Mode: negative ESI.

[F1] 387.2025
59.0137 : 3;
71.0138 : 2;
93.0345 : 2;
97.0295 : 1;
103.0038 : 3;
109.0295 : 4;
111.0451 : 2;
123.0453 : 2;
125.0245 : 3;
137.0246 : 2;
151.0401 : 1;
155.0349 : 3;
173.0452 : 5 (C7H9O5-);
183.1389 : 14 (C11H19O2-);
195.1390 : 12 (C12H19O2-);
203.0717 : 2;
213.1495 : 100 (C12H21O3-);
214.1528 : 6;
245.0814 : 2;
289.0716 : 10;
343.1185 : 2;
387.2021 : 11 (C19H31O8- (precursor))
Interpretation: C19H31O8-; most likely C19H32O8 as [M-H]-. No structure assigned. Likely class: Organooxygen compounds. Confidence 0.98. Energy setting: 27.5.

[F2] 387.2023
57.0345 : 5 (C3H5O-);
58.0060 : 2;
59.0138 : 53 (C2H3O2-);
71.0138 : 41 (C3H3O2-);
72.9931 : 4 (C2HO3-);
73.0295 : 5 (C3H5O2-);
83.0139 : 5 (C4H3O2-);
85.0295 : 15 (C4H5O2-);
87.0088 : 2 (C3H3O3-);
89.0245 : 30 (C3H5O3-);
95.0141 : 3 (C5H3O2-);
99.0088 : 3 (C4H3O3-);
101.0244 : 31 (C4H5O3-);
113.0245 : 16 (C5H5O3-);
119.0351 : 13 (C4H7O4-);
161.0455 : 6 (C6H9O5-);
167.0349 : 3;
179.0560 : 2;
207.1390 : 2 (C13H19O2-);
225.0768 : 2;
225.1496 : 15 (C13H21O3-);
387.2025 : 100 (C19H31O8- (precursor))
Interpretation: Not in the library, but it fragments like 2-(6-hydroxy-2,6-dimethylocta-2,7-dienoxy)-6-(hydroxymethyl)oxane-3,4,5-triol (C=CC(C)(O)CCC=C(C)COC1OC(CO)C(O)C(O)C1O) offset by +56.0262 = +C3H4O. That gives C19H32O8 ([M-H]-). Energy setting: 27.5.

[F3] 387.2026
59.0138 : 10 (C2H3O2-);
60.9931 : 6 (CHO3-);
67.0189 : 13 (C4H3O-);
69.0346 : 4 (C4H5O-);
71.0138 : 7 (C3H3O2-);
85.0297 : 4 (C4H5O2-);
87.0087 : 21 (C3H3O3-);
93.0346 : 96 (C6H5O-);
94.0380 : 4;
101.0243 : 3;
109.0299 : 3;
111.0453 : 13 (C6H7O2-);
113.0244 : 4;
129.0196 : 3;
137.0244 : 3;
155.0354 : 3;
173.0455 : 43 (C7H9O5-);
191.0562 : 18 (C7H11O6-);
213.1494 : 9 (C12H21O3-);
225.0558 : 9;
289.0716 : 8;
387.2022 : 100 (C19H31O8- (precursor))
Interpretation: The ion is best explained as C19H31O8-. Energy setting: 27.5.

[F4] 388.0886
57.0344 : 1;
59.0138 : 11 (C2H3O2-);
60.0172 : 2;
61.9883 : 100;
71.0139 : 3;
85.0296 : 2;
89.0244 : 2;
96.9603 : 2;
99.0454 : 1;
101.0246 : 2;
113.0245 : 1;
163.1128 : 2;
164.1162 : 3;
191.0565 : 1;
237.0981 : 1;
243.1238 : 1
Interpretation: Ion formula probably C15H18NO11-. Confidence 0.59. Energy setting: 27.5.

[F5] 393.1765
59.0138 : 100 (C2H3O2-);
71.0138 : 62 (C3H3O2-);
72.9929 : 5 (C2HO3-);
73.0294 : 23 (C3H5O2-);
85.0295 : 17 (C4H5O2-);
89.0245 : 78 (C3H5O3-);
93.0346 : 5 (C6H5O-);
95.0137 : 5 (C5H3O2-);
99.0088 : 75 (C4H3O3-);
101.0244 : 28 (C4H5O3-);
113.0245 : 35 (C5H5O3-);
119.0350 : 18 (C4H7O4-);
131.0348 : 11 (C5H7O4-);
143.0350 : 7 (C6H7O4-);
149.0455 : 36 (C5H9O5-);
161.0455 : 20 (C6H9O5-);
173.0454 : 15 (C7H9O5-);
179.0562 : 10 (C6H11O6-);
191.0561 : 37 (C7H11O6-);
233.0666 : 7 (C9H13O7-);
261.1339 : 4 (C12H21O6-);
393.1761 : 64 (C17H29O10- (precursor))
Interpretation: Ion formula C17H29O10-; adduct and structure open. Likely class: Fatty Acyls. Confidence 1.00. Energy setting: 27.5.

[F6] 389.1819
55.0188 : 42 (C3H3O-);
57.0343 : 5 (C3H5O-);
59.0138 : 12 (C2H3O2-);
61.9883 : 70;
71.0139 : 8 (C3H3O2-);
75.0088 : 8 (C2H3O3-);
85.0294 : 6 (C4H5O2-);
89.0244 : 4;
101.0242 : 4 (C4H5O3-);
111.0815 : 10 (C7H11O-);
129.0194 : 71 (C5H5O4-);
147.0300 : 44 (C5H7O5-);
153.9764 : 2;
165.0401 : 3;
165.1284 : 100 (C11H17O-);
166.1317 : 8;
181.1235 : 3;
191.1074 : 2;
209.1187 : 10 (C12H17O3-);
227.1289 : 11 (C12H19O4-);
241.1440 : 5;
389.1834 : 19 (C18H29O9- (precursor))
Interpretation: Ion formula C18H29O9-; adduct and structure open. Confidence 0.95. Energy setting: 27.5.

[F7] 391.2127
59.0138 : 100 (C2H3O2-);
60.0171 : 1;
61.9881 : 1;
83.0502 : 3;
149.0973 : 1;
163.0769 : 1;
217.0876 : 1;
285.1864 : 1;
303.1971 : 2;
313.1818 : 2;
331.1914 : 16 (C20H27O4-);
332.1952 : 1
Interpretation: Ion formula C22H31O6-; adduct and structure open. Confidence 1.00. Energy setting: 27.5.

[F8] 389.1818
59.0138 : 100 (C2H3O2-);
60.0173 : 2;
61.9883 : 8;
71.0138 : 1;
89.0247 : 1;
101.0246 : 2;
113.0248 : 2;
167.1078 : 45 (C10H15O2-);
168.1120 : 2
Interpretation: Ion formula C18H29O9-; adduct and structure open. Confidence 0.98. Energy setting: 27.5.

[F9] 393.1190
59.0138 : 5 (C2H3O2-);
61.9883 : 9;
85.0297 : 4;
87.0453 : 4 (C4H7O2-);
95.0503 : 6 (C6H7O-);
133.1018 : 4;
135.0452 : 6 (C8H7O2-);
175.0397 : 6 (C10H7O3-);
177.0921 : 27 (C11H13O2-);
207.1027 : 8 (C12H15O3-);
219.1026 : 17 (C13H15O3-);
231.0661 : 6 (C13H11O4-);
243.1390 : 6 (C16H19O2-);
246.0896 : 16 (C14H14O4-•);
247.0966 : 5;
259.0973 : 21 (C15H15O4-);
261.1495 : 32 (C16H21O3-);
287.1293 : 7 (C17H19O4-);
305.1400 : 5 (C17H21O5-);
349.1291 : 100 (C18H21O7-);
350.1334 : 11;
393.1210 : 6 (C19H21O9- (precursor))
Interpretation: C19H21O9-; most likely C19H22O9 as [M-H]-. No structure assigned. Confidence 0.99. Energy setting: 27.5.

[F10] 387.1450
83.0138 : 5 (C4H3O2-);
95.0503 : 5 (C6H7O-);
97.0294 : 11 (C5H5O2-);
109.0296 : 31 (C6H5O2-);
123.0453 : 21 (C7H7O2-);
125.0244 : 21 (C6H5O3-);
137.0244 : 11 (C7H5O3-);
139.0400 : 6 (C7H7O3-);
149.0244 : 8 (C8H5O3-);
151.0400 : 12 (C8H7O3-);
161.0608 : 9 (C10H9O2-);
165.0190 : 5 (C8H5O4-);
179.0350 : 8 (C9H7O4-);
187.0401 : 7 (C11H7O3-);
188.0480 : 6;
203.0713 : 22 (C12H11O3-);
205.0506 : 14 (C11H9O4-);
245.0816 : 24 (C14H13O4-);
289.0718 : 100 (C15H13O6-);
290.0750 : 10;
343.1183 : 16 (C19H19O6-);
387.1451 : 47 (C21H23O7- (precursor))
Interpretation: C21H23O7-; most likely C21H24O7 as [M-H]-. No structure assigned. Likely class: Flavonoids. Confidence 0.99. Energy setting: 27.5.

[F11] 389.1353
59.0138 : 95 (C2H3O2-);
71.0138 : 20 (C3H3O2-);
89.0244 : 20 (C3H5O3-);
101.0243 : 11 (C4H5O3-);
119.0349 : 9 (C4H7O4-);
144.0455 : 12 (C9H6NO-);
185.0612 : 14 (C12H9O2-);
209.0203 : 67 (C8H5N2O5-);
220.0616 : 21 (C11H10NO4-);
227.0713 : 100 (C14H11O3-);
251.1184 : 9;
267.1134 : 11 (C16H15N2O2-);
279.0774 : 13 (C16H11N2O3-);
280.0856 : 37 (C16H12N2O3-•);
295.1086 : 87 (C17H15N2O3-);
296.1123 : 11;
313.1191 : 37 (C17H17N2O4-);
327.1350 : 34 (C18H19N2O4-);
339.0992 : 17 (C18H15N2O5-);
357.1094 : 31 (C18H17N2O6-);
371.1252 : 20 (C19H19N2O6-);
389.1352 : 99 (C19H21N2O7- (precursor))
Interpretation: Formula C19H22N2O7 ([M-H]-), rings plus double bonds: 10. No structure assigned. Energy setting: 27.5.

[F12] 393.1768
55.0187 : 3;
57.0345 : 4 (C3H5O-);
59.0138 : 88 (C2H3O2-);
61.9882 : 5;
71.0138 : 34 (C3H3O2-);
73.0294 : 22 (C3H5O2-);
83.0139 : 7 (C4H3O2-);
85.0295 : 16 (C4H5O2-);
89.0244 : 7 (C3H5O3-);
93.0345 : 3;
95.0136 : 4;
99.0089 : 7 (C4H3O3-);
101.0244 : 33 (C4H5O3-);
113.0245 : 16 (C5H5O3-);
159.0299 : 2;
161.0453 : 13 (C6H9O5-);
173.0456 : 5 (C7H9O5-);
201.1133 : 3;
261.1342 : 49 (C12H21O6-);
262.1367 : 4;
333.1904 : 6;
393.1765 : 100 (C17H29O10- (precursor))
Interpretation: Ion formula C17H29O10-; adduct and structure open. Likely class: Fatty Acyls. Confidence 1.00. Energy setting: 27.5.

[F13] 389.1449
57.0345 : 83 (C3H5O-);
59.0138 : 14 (C2H3O2-);
73.0294 : 67 (C3H5O2-);
83.0139 : 9 (C4H3O2-);
85.0291 : 3;
87.0085 : 2;
89.0243 : 2;
101.0244 : 12 (C4H5O3-);
103.0035 : 3;
113.0245 : 2;
119.0350 : 2;
125.0970 : 9 (C8H13O-);
127.0037 : 19 (C5H3O4-);
145.0144 : 11 (C5H5O5-);
163.0246 : 16 (C5H7O6-);
169.0866 : 5 (C9H13O3-);
181.1230 : 3;
199.1339 : 10 (C11H19O3-);
225.1123 : 2;
243.1236 : 100 (C12H19O5-);
244.1270 : 9;
389.1440 : 46 (C17H25O10- (precursor))
Interpretation: Ion formula probably C17H25O10-. Confidence 0.90. Energy setting: 27.5.

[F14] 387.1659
58.0059 : 1;
59.0138 : 66 (C2H3O2-);
60.0169 : 1;
71.0138 : 14 (C3H3O2-);
72.9933 : 1;
73.0297 : 1;
83.0141 : 1;
85.0296 : 2;
87.0089 : 1;
89.0245 : 14 (C3H5O3-);
95.0138 : 1;
101.0244 : 8 (C4H5O3-);
111.0087 : 1;
113.0245 : 6 (C5H5O3-);
119.0351 : 5 (C4H7O4-);
131.0349 : 1;
163.1128 : 40 (C11H15O-);
164.1159 : 3;
207.1031 : 1;
387.1660 : 100 (C18H27O9- (precursor))
Interpretation: C18H27O9-; most likely C18H28O9 as [M-H]-. No structure assigned. Likely class: Fatty Acyls. Confidence 0.98. Energy setting: 27.5.
Chance of each structure for C18H28O9 [M-H]-: 12:4+3O fatty acyl hexoside, O=C(O)CC1CCC(=O)C1CC=CCCOC1OC(CO)C(O)C(O)C1O, p=0.30 | CC=CC(CC1C(=O)CCC1CC(=O)O)OC1OC(CO)C(O)C(O)C1O, p=0.07 | beta-Glucopyranosyl-11-hydroxyjasmonic acid, CC(C=CCC1C(=O)CCC1CC(=O)O)OC1OC(CO)C(O)C(O)C1O, p=0.05 | O=C(O)CC1CCC(=O)C1CC=CCCOC1C(CO)OC(O)C(O)C1O, p=0.04 | CCC=CCC1C(=O)CC(OC2OC(CO)C(O)C(O)C2O)C1CC(=O)O, p=0.04 | not listed, p=0.50

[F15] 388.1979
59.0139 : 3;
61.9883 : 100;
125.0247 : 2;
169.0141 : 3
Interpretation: Ion formula C18H30NO8-; adduct and structure open. Confidence 0.97. Energy setting: 27.5.

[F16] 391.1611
55.0188 : 9 (C3H3O-);
59.0138 : 77 (C2H3O2-);
71.0139 : 13 (C3H3O2-);
73.0295 : 100 (C3H5O2-);
75.0087 : 32 (C2H3O3-);
85.0294 : 10 (C4H5O2-);
89.0244 : 11 (C3H5O3-);
93.0344 : 5 (C6H5O-);
101.0246 : 9 (C4H5O3-);
113.0245 : 9 (C5H5O3-);
125.0972 : 15 (C8H13O-);
129.0195 : 7 (C5H5O4-);
147.0303 : 7 (C5H7O5-);
161.0451 : 4 (C6H9O5-);
165.0405 : 52 (C5H9O6-);
169.0867 : 7 (C9H13O3-);
173.0455 : 14 (C7H9O5-);
199.1340 : 17 (C11H19O3-);
243.1237 : 74 (C12H19O5-);
244.1273 : 4;
269.0453 : 9;
391.1599 : 57 (C17H27O10- (precursor))
Interpretation: Ion formula C17H27O10-; adduct and structure open. Confidence 0.98. Energy setting: 27.5.

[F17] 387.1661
57.0345 : 100 (C3H5O-);
58.0378 : 1;
59.0137 : 2;
61.9883 : 5;
71.0137 : 1;
73.0295 : 7 (C3H5O2-);
83.0139 : 14 (C4H3O2-);
101.0244 : 12 (C4H5O3-);
111.0816 : 1;
127.0037 : 28 (C5H3O4-);
128.0069 : 1;
145.0143 : 17 (C5H5O5-);
149.0459 : 1;
165.1285 : 12 (C11H17O-);
193.1595 : 7 (C13H21O-);
211.1704 : 16 (C13H23O2-);
212.1732 : 1;
227.1269 : 1;
255.1602 : 14 (C14H23O4-);
256.1646 : 1;
289.1815 : 2;
387.1635 : 6 (C18H27O9- (precursor))
Interpretation: Ion formula probably C18H27O9-. Confidence 0.70. Energy setting: 27.5.

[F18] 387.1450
95.0502 : 5 (C6H7O-);
97.0295 : 9 (C5H5O2-);
109.0295 : 29 (C6H5O2-);
121.0295 : 5 (C7H5O2-);
123.0453 : 22 (C7H7O2-);
125.0245 : 20 (C6H5O3-);
137.0243 : 10 (C7H5O3-);
139.0403 : 6 (C7H7O3-);
149.0245 : 7 (C8H5O3-);
151.0401 : 11 (C8H7O3-);
161.0604 : 8 (C10H9O2-);
179.0348 : 8 (C9H7O4-);
187.0397 : 6 (C11H7O3-);
188.0480 : 5;
203.0714 : 17 (C12H11O3-);
205.0504 : 13 (C11H9O4-);
221.0819 : 5 (C12H13O4-);
245.0817 : 23 (C14H13O4-);
289.0717 : 100 (C15H13O6-);
290.0750 : 9;
343.1187 : 15 (C19H19O6-);
387.1449 : 47 (C21H23O7- (precursor))
Interpretation: C21H23O7-; most likely C21H24O7 as [M-H]-. No structure assigned. Likely class: Flavonoids. Confidence 0.99. Energy setting: 27.5.

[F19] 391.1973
57.0344 : 1;
59.0138 : 100 (C2H3O2-);
71.0139 : 9 (C3H3O2-);
73.0297 : 2;
83.0141 : 1;
85.0296 : 4 (C4H5O2-);
89.0244 : 2;
99.0087 : 1;
101.0244 : 7 (C4H5O3-);
113.0247 : 3;
119.0350 : 1;
161.0455 : 8 (C6H9O5-);
173.0456 : 2;
331.1761 : 12 (C16H27O7-);
332.1800 : 1;
391.1989 : 3 (C18H31O9- (precursor))
Interpretation: Ion formula C18H31O9-; adduct and structure open. Likely class: Fatty Acyls. Confidence 1.00. Energy setting: 27.5.

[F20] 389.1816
55.0187 : 2 (C3H3O-);
57.0344 : 2 (C3H5O-);
59.0138 : 100 (C2H3O2-);
71.0138 : 21 (C3H3O2-);
73.0295 : 21 (C3H5O2-);
75.0087 : 9;
85.0295 : 6 (C4H5O2-);
89.0244 : 22 (C3H5O3-);
101.0245 : 12 (C4H5O3-);
113.0246 : 8 (C5H5O3-);
119.0350 : 8 (C4H7O4-);
129.0195 : 4;
153.0924 : 2;
161.0454 : 4 (C6H9O5-);
165.0405 : 25;
179.0563 : 7 (C6H11O6-);
197.1183 : 10 (C11H17O3-);
225.1495 : 3;
226.1542 : 2;
227.1563 : 3;
241.1078 : 4;
389.1842 : 8 (C18H29O9- (precursor))
Interpretation: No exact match. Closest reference: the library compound, CC1=C(COC2OC(CO)C(O)C(O)C2O)C(C(CO)C(=O)O)CC1 ([M-H]- 361.1504), shifted by +28.0313 (+C2H4). Ion C18H29O9-, neutral C18H30O9. The link is tentative. Energy setting: 27.5.

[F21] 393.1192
59.0137 : 5 (C2H3O2-);
61.9883 : 7;
85.0294 : 4;
95.0503 : 4 (C6H7O-);
123.0456 : 3;
135.0453 : 7 (C8H7O2-);
175.0398 : 5 (C10H7O3-);
177.0920 : 26 (C11H13O2-);
207.1024 : 8 (C12H15O3-);
217.1230 : 4 (C14H17O2-);
219.1025 : 17 (C13H15O3-);
243.1393 : 6 (C16H19O2-);
246.0896 : 15 (C14H14O4-•);
247.0961 : 5;
259.0974 : 21 (C15H15O4-);
261.1492 : 32 (C16H21O3-);
277.1447 : 5 (C16H21O4-);
287.1293 : 7 (C17H19O4-);
305.1381 : 6;
349.1290 : 100 (C18H21O7-);
350.1320 : 11;
393.1196 : 5 (C19H21O9- (precursor))
Interpretation: C19H21O9-; most likely C19H22O9 as [M-H]-. No structure assigned. Confidence 0.99. Energy setting: 27.5.

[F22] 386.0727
59.0138 : 42 (C2H3O2-);
61.9883 : 100;
71.0138 : 9 (C3H3O2-);
85.0294 : 3;
89.0244 : 8 (C3H5O3-);
101.0244 : 6 (C4H5O3-);
111.0088 : 6 (C5H3O3-);
113.0245 : 7 (C5H5O3-);
119.0350 : 3;
161.0453 : 3;
163.1128 : 11;
207.1024 : 5 (C12H15O3-)
Interpretation: Precursor ion composition C15H16NO11-; no structure assigned. Energy setting: 27.5.

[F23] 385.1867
59.0138 : 14 (C2H3O2-);
71.0138 : 65 (C3H3O2-);
73.0294 : 21 (C3H5O2-);
83.0139 : 19 (C4H3O2-);
85.0295 : 32 (C4H5O2-);
99.0089 : 8 (C4H3O3-);
101.0244 : 38 (C4H5O3-);
109.0294 : 10 (C6H5O2-);
113.0245 : 27 (C5H5O3-);
122.0375 : 10;
125.0245 : 22 (C6H5O3-);
137.0245 : 100 (C7H5O3-);
150.0323 : 19 (C8H6O3-•);
161.0455 : 32 (C6H9O5-);
164.0117 : 8;
165.0193 : 58 (C8H5O4-);
179.1078 : 17 (C11H15O2-);
179.1434 : 7;
223.0977 : 53 (C12H15O4-);
287.0555 : 12;
288.0636 : 16;
385.1859 : 15 (C19H29O8- (precursor))
Interpretation: Ion formula C19H29O8-; adduct and structure open. Confidence 0.98. Energy setting: 27.5.

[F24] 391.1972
59.0138 : 100 (C2H3O2-);
60.0171 : 1;
71.0138 : 5 (C3H3O2-);
73.0295 : 1;
85.0294 : 2;
89.0244 : 6 (C3H5O3-);
93.0345 : 2;
101.0244 : 4;
108.0218 : 2;
109.0299 : 2;
113.0246 : 5 (C5H5O3-);
119.0348 : 3;
137.0242 : 3;
161.0458 : 2;
173.0454 : 3;
179.0567 : 2;
269.0466 : 2;
281.0662 : 2;
331.1779 : 1
Interpretation: Ion formula C18H31O9-; adduct and structure open. Likely class: Fatty Acyls. Confidence 1.00. Energy setting: 27.5.

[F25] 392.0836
59.0138 : 9 (C2H3O2-);
61.9883 : 100;
71.0139 : 2;
85.0297 : 1;
89.0247 : 2;
93.0345 : 1;
123.0452 : 8 (C7H7O2-);
125.0249 : 1;
167.0349 : 30 (C8H7O4-);
168.0388 : 2;
173.0455 : 1;
191.0352 : 8 (C10H7O4-);
209.0452 : 3;
221.0461 : 1;
261.1343 : 1;
279.1092 : 2;
329.0877 : 15;
330.0928 : 1
Interpretation: Precursor ion composition C14H18NO12-; no structure assigned. Energy setting: 27.5.

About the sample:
Organism listed for the study: Biancaea decapetala
MS platform: Q Exactive
Project: Reference metabolome of Biancaea decapetala, several tissues, redundant spectra removed
